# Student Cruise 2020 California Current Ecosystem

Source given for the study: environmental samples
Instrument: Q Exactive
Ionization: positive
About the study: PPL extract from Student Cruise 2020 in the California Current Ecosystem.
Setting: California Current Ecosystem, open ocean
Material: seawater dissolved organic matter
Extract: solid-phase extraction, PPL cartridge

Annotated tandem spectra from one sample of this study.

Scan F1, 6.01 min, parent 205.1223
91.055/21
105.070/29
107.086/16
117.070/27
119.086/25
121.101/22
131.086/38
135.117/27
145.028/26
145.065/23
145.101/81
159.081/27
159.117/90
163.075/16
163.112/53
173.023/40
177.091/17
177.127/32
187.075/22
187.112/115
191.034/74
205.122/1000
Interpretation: The ion is C13H17O2+. Confidence 1.00.
Peaks:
  m/z 205.122 C13H17O2+ (precursor)
  m/z 187.112 C13H15O+ (H2O lost)
  m/z 177.127 C12H17O+ (CO lost)
  m/z 177.091 C11H13O2+ (C2H4 lost)
  m/z 163.112 C11H15O+ (C2H2O lost)
  m/z 163.075 C10H11O2+ (C3H6 lost)
  m/z 159.117 C12H15+ (CH2O2 lost)
  m/z 159.081 C11H11O+ (C2H6O lost)
  m/z 145.101 C11H13+ (C2H4O2 lost)
  m/z 145.065 C10H9O+ (C3H8O lost)
  m/z 135.117 C10H15+ (C3H2O2 lost)
  m/z 131.086 C10H11+ (C3H6O2 lost)
  m/z 121.101 C9H13+ (C4H4O2 lost)
  m/z 119.086 C9H11+ (C4H6O2 lost)
  m/z 117.070 C9H9+ (C4H8O2 lost)
  m/z 107.086 C8H11+ (C5H6O2 lost)
  m/z 105.070 C8H9+ (C5H8O2 lost)
  m/z 91.055 C7H7+ (C6H10O2 lost)

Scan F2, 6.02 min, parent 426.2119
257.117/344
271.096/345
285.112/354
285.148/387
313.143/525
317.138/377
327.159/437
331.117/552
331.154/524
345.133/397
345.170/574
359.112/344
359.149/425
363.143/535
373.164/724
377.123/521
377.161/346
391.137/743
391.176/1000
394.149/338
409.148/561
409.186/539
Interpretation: Likely formula C21H28O8 ([M+NH4]+, ion C21H32NO8+). Confidence 0.97.
Peaks:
  m/z 409.186 C21H29O8+ (NH3 lost)
  m/z 391.176 C21H27O7+ (H2O + NH3 lost)
  m/z 377.161 C20H25O7+ (CH7NO lost)
  m/z 359.149 C20H23O6+ (CH9NO2 lost)
  m/z 345.170 C20H25O5+ (CH7NO3 lost)
  m/z 331.154 C19H23O5+ (C2H9NO3 lost)
  m/z 327.159 C20H23O4+ (CH9NO4 lost)
  m/z 317.138 C18H21O5+ (C3H11NO3 lost)
  m/z 313.143 C19H21O4+ (C2H11NO4 lost)
  m/z 285.148 C18H21O3+ (C3H11NO5 lost)

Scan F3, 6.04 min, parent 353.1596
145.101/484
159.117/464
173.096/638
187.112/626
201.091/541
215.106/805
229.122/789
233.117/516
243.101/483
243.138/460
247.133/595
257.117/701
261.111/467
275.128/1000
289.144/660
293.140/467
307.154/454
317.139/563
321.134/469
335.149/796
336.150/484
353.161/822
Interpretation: Likely formula C18H24O7 ([M+H]+, ion C18H25O7+). Confidence 0.94.
Peaks:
  m/z 353.161 C18H25O7+ (precursor)
  m/z 335.149 C18H23O6+ (H2O lost)
  m/z 321.134 C17H21O6+ (CH4O lost)
  m/z 317.139 C18H21O5+ (2 H2O lost)
  m/z 307.154 C17H23O5+ (CH2O2 lost)
  m/z 293.140 C16H21O5+ (C2H4O2 lost)
  m/z 289.144 C17H21O4+ (CH2O2 + H2O lost)
  m/z 275.128 C16H19O4+ (C2H6O3 lost)
  m/z 257.117 C16H17O3+ (C2H8O4 lost)
  m/z 247.133 C15H19O3+ (C3H6O4 lost)
  m/z 243.138 C16H19O2+ (C2H6O5 lost)
  m/z 233.117 C14H17O3+ (C4H8O4 lost)
  m/z 229.122 C15H17O2+ (C3H8O5 lost)
  m/z 215.106 C14H15O2+ (C4H10O5 lost)
  m/z 201.091 C13H13O2+ (C5H12O5 lost)
  m/z 187.112 C13H15O+ (C5H10O6 lost)
  m/z 173.096 C12H13O+ (C6H12O6 lost)
  m/z 159.117 C12H15+ (C6H10O7 lost)
  m/z 145.101 C11H13+

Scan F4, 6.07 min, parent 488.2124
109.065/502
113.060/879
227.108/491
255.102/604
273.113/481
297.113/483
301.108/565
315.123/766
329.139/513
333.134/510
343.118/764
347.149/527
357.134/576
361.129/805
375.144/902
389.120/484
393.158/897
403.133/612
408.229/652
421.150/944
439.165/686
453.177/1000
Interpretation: Likely formula C22H30O11 ([M+NH4]+, ion C22H34NO11+). Confidence 0.94.
Peaks:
  m/z 453.177 C22H29O10+ (H2O + NH3 lost)
  m/z 421.150 C21H25O9+ (CH9NO2 lost)
  m/z 375.144 C20H23O7+ (C2H11NO4 lost)
  m/z 361.129 C19H21O7+ (C3H13NO4 lost)
  m/z 357.134 C20H21O6+ (C2H13NO5 lost)
  m/z 347.149 C19H23O6+ (C3H11NO5 lost)
  m/z 343.118 C19H19O6+ (C3H15NO5 lost)
  m/z 329.139 C19H21O5+ (C3H13NO6 lost)
  m/z 255.102 C16H15O3+
  m/z 227.108 C15H15O2+
  m/z 113.060 C6H9O2+
  m/z 109.065 C7H9O+

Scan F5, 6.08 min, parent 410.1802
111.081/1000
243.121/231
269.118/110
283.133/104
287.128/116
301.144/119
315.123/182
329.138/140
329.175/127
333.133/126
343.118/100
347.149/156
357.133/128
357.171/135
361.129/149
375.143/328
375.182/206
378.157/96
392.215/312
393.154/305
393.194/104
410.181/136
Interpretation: Likely formula C20H24O8 ([M+NH4]+, ion C20H28NO8+). Confidence 0.91.
Peaks:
  m/z 410.181 C20H28NO8+ (precursor)
  m/z 393.154 C20H25O8+ (NH3 lost)
  m/z 361.129 C19H21O7+ (CH7NO lost)
  m/z 347.149 C19H23O6+ (CH5NO2 lost)
  m/z 343.118 C19H19O6+ (CH9NO2 lost)
  m/z 333.133 C18H21O6+ (C2H7NO2 lost)
  m/z 329.138 C19H21O5+ (CH7NO3 lost)
  m/z 315.123 C18H19O5+ (C2H9NO3 lost)
  m/z 301.144 C18H21O4+ (C2H7NO4 lost)
  m/z 287.128 C17H19O4+ (C3H9NO4 lost)
  m/z 283.133 C18H19O3+ (C2H9NO5 lost)
  m/z 269.118 C17H17O3+ (C3H11NO5 lost)
  m/z 111.081 C7H11O+

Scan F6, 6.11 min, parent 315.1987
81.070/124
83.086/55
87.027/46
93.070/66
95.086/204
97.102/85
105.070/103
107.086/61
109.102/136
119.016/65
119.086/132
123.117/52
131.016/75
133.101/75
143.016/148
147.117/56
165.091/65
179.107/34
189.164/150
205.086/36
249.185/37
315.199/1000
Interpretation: Level 4: C17H31O3S+.
Peaks:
  m/z 315.199 C17H31O3S+ (precursor)
  m/z 249.185 C16H25O2+ (CH6OS lost)
  m/z 189.164 C14H21+ (C3H10O3S lost)
  m/z 179.107 C11H15O2+ (C6H16OS lost)
  m/z 165.091 C10H13O2+ (C7H18OS lost)
  m/z 147.117 C11H15+ (C6H16O3S lost)
  m/z 143.016 C6H7O2S+ (C11H24O lost)
  m/z 133.101 C10H13+ (C7H18O3S lost)
  m/z 131.016 C5H7O2S+ (C12H24O lost)
  m/z 123.117 C9H15+ (C8H16O3S lost)
  m/z 119.086 C9H11+ (C8H20O3S lost)
  m/z 119.016 C4H7O2S+ (C13H24O lost)
  m/z 109.102 C8H13+
  m/z 107.086 C8H11+
  m/z 105.070 C8H9+
  m/z 97.102 C7H13+
  m/z 95.086 C7H11+
  m/z 93.070 C7H9+
  m/z 87.027 C4H7S+
  m/z 83.086 C6H11+
  m/z 81.070 C6H9+

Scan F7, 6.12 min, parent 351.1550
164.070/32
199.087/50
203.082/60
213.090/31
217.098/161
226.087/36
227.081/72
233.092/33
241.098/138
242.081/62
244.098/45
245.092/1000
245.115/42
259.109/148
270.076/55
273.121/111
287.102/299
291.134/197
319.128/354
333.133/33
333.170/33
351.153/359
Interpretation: The ion is C17H23N2O6+. Confidence 0.98.
Peaks:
  m/z 351.153 C17H23N2O6+ (precursor)
  m/z 291.134 C15H19N2O4+ (C2H4O2 lost)
  m/z 273.121 C12H19NO6+•
  m/z 259.109 C14H15N2O3+ (C3H8O3 lost)
  m/z 245.115 C10H17N2O5+ (C7H6O lost)
  m/z 245.092 C13H13N2O3+ (C4H10O3 lost)
  m/z 244.098 C14H14NO3+ (C3H9NO3 lost)
  m/z 242.081 C14H12NO3+ (C3H11NO3 lost)
  m/z 241.098 C14H13N2O2+ (C3H10O4 lost)
  m/z 217.098 C12H13N2O2+ (C5H10O4 lost)
  m/z 203.082 C11H11N2O2+ (C6H12O4 lost)
  m/z 199.087 C12H11N2O+ (C5H12O5 lost)

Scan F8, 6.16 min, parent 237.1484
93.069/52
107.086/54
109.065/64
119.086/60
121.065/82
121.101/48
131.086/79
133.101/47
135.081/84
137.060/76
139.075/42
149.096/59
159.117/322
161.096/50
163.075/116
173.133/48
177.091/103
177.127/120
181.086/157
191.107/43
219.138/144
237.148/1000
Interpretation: Likely formula C14H20O3 ([M+H]+, ion C14H21O3+). Confidence 0.90.
Peaks:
  m/z 237.148 C14H21O3+ (precursor)
  m/z 219.138 C14H19O2+ (H2O lost)
  m/z 191.107 C12H15O2+ (C2H6O lost)
  m/z 181.086 C10H13O3+ (C4H8 lost)
  m/z 177.127 C12H17O+ (C2H4O2 lost)
  m/z 177.091 C11H13O2+ (C3H8O lost)
  m/z 173.133 C13H17+ (CH2O2 + H2O lost)
  m/z 163.075 C10H11O2+ (C4H10O lost)
  m/z 161.096 C11H13O+ (C3H8O2 lost)
  m/z 159.117 C12H15+ (C2H6O3 lost)
  m/z 149.096 C10H13O+ (C4H8O2 lost)
  m/z 139.075 C8H11O2+ (C6H10O lost)
  m/z 137.060 C8H9O2+ (C6H12O lost)
  m/z 135.081 C9H11O+ (C5H10O2 lost)
  m/z 133.101 C10H13+ (C4H8O3 lost)
  m/z 131.086 C10H11+ (C4H10O3 lost)
  m/z 121.101 C9H13+ (C5H8O3 lost)
  m/z 121.065 C8H9O+ (C6H12O2 lost)
  m/z 119.086 C9H11+ (C5H10O3 lost)
  m/z 109.065 C7H9O+ (C7H12O2 lost)
  m/z 107.086 C8H11+ (C6H10O3 lost)
  m/z 93.069 C7H9+ (C7H12O3 lost)
